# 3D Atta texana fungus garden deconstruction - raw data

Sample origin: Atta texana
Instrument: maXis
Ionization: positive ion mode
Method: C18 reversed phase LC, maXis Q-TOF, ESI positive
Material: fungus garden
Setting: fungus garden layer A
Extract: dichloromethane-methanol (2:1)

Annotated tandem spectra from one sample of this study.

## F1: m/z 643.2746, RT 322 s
159.1169[6%]; 331.1862[100%]; 332.1877[28%]; 333.2046[16%]; 335.2186[45%]; 565.2437[10%]; 566.2510[7%]; 584.2543[11%] "C32H40FNO6P+ (C2H2FN lost)"; 593.2458[15%]; 611.2443[6%] "C33H38F2N2O5P+ (CH4O lost)"; 625.2618[18%] "C34H40F2N2O5P+ (H2O lost)"; 626.2650[7%]; 641.2627[11%]; 643.2713[57%] "precursor".
Best formula C34H41F2N2O6P as [M+H]+; not identified further.

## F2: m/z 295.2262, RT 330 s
95.0861[62%] "C7H11+"; 105.0689[74%] "C8H9+"; 107.0858[100%] "C8H11+"; 109.1021[42%]; 119.0858[35%] "C9H11+"; 121.1017[34%]; 125.0965[33%] "C8H13O+"; 131.0863[34%] "C10H11+"; 133.1013[61%]; 135.1168[59%] "C10H15+"; 151.1127[77%]; 163.1124[40%] "C11H15O+"; 179.1436[36%] "C12H19O+"; 277.2167[94%] "C18H29O2+ (H2O lost)".
The ion is C18H31O3+. (p = 1.00)

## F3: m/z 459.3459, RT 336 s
109.1011[32%] "C8H13+"; 145.1002[35%]; 157.1014[33%] "C12H13+"; 159.1180[42%]; 175.1116[45%] "C12H15O+"; 183.1159[35%] "C14H15+"; 199.1475[42%] "C15H19+"; 211.1473[41%] "C16H19+"; 239.1773[30%]; 285.1850[30%] "C19H25O2+"; 399.3257[100%] "C27H43O2+ (C2H4O2 lost)"; 401.3035[89%] "C26H41O3+ (C3H6O lost)"; 441.3332[37%]; 459.3445[36%] "precursor".
The ion is C29H47O4+. Class: Steroids and steroid derivatives. (p = 0.99)

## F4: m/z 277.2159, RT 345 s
95.0869[13%]; 105.0706[29%] "C8H9+"; 107.0863[83%] "C8H11+"; 109.1011[29%] "C8H13+"; 121.1003[88%]; 131.0854[14%] "C10H11+"; 133.1008[53%]; 135.1158[100%] "C10H15+"; 145.1000[22%]; 147.1164[18%] "C11H15+"; 149.1314[28%] "C11H17+"; 173.1316[13%] "C13H17+"; 189.1258[19%]; 277.2155[27%] "precursor".
The ion is C18H29O2+. (p = 1.00)

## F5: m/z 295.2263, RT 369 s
105.0714[45%]; 107.0856[100%] "C8H11+"; 109.1034[37%]; 111.0811[42%] "C7H11O+"; 117.0694[35%] "C9H9+"; 119.0878[36%]; 121.1015[54%]; 133.1005[87%]; 147.1153[29%]; 149.1326[41%] "C11H17+"; 151.1125[32%] "C10H15O+"; 159.1162[31%] "C12H15+"; 163.1105[53%]; 277.2163[85%] "C18H29O2+ (H2O lost)".
The ion is C18H31O3+. (p = 1.00)

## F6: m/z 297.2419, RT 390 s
95.0859[100%] "C7H11+"; 97.0665[33%]; 107.0847[72%] "C8H11+"; 109.1004[78%] "C8H13+"; 121.1027[58%]; 125.0965[41%] "C8H13O+"; 131.0845[34%] "C10H11+"; 135.1170[77%] "C10H15+"; 145.1002[52%]; 147.1168[49%] "C11H15+"; 149.1317[68%] "C11H17+"; 183.1384[52%] "C11H19O2+"; 243.2094[35%] "C18H27+ (3 H2O lost)"; 261.2194[31%].
The ion is C18H33O3+. (p = 1.00)

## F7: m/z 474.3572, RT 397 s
121.1011[25%]; 133.1024[27%]; 135.0445[27%] "C8H7O2+"; 135.1172[47%] "C10H15+"; 147.1172[47%] "C11H15+"; 161.1331[25%] "C12H17+"; 163.1484[27%] "C12H19+"; 177.1632[32%] "C13H21+"; 187.1474[29%] "C14H19+"; 189.1629[32%] "C14H21+"; 243.1363[28%]; 275.2737[36%] "C20H35+"; 456.3446[100%] "C29H46NO3+ (H2O lost)"; 457.3487[44%].
The ion is C29H48NO4+. (p = 0.94)

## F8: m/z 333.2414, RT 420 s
95.0854[14%] "C7H11+"; 107.0852[60%] "C8H11+"; 121.1003[25%]; 135.1156[18%]; 145.1008[19%]; 147.1163[29%] "C11H15+"; 149.1319[100%] "C11H17+"; 159.1159[14%] "C12H15+"; 163.1471[19%] "C12H19+"; 173.0954[25%] "C12H13O+"; 185.1327[18%] "C14H17+"; 191.1058[31%] "C12H15O2+"; 199.1466[24%]; 219.2080[17%].
The ion is C21H33O3+. (p = 1.00)
